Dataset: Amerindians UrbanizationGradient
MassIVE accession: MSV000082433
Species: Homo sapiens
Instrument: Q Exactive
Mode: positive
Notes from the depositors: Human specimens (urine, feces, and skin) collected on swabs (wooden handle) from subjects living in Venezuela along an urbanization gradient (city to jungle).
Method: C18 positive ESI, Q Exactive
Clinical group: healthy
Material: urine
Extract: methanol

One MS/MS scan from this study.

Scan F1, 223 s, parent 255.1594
high, over 50%: 85.029 [C4H5O2+]
low, up to 15%: 69.070 [C5H9+]; 105.034; 209.096; 237.149 [C14H21O3+ (loss of H2O)]

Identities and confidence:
F1 (255.1594): Level 3: related to the [M+H]+ ion of 3-hydroxy-C10-homoserine lactone, CCCCCCCC(O)CC(=O)NC1CCOC1=O, with -H3N (-17.0265 Da). That gives C14H23O4+. The link is tentative.
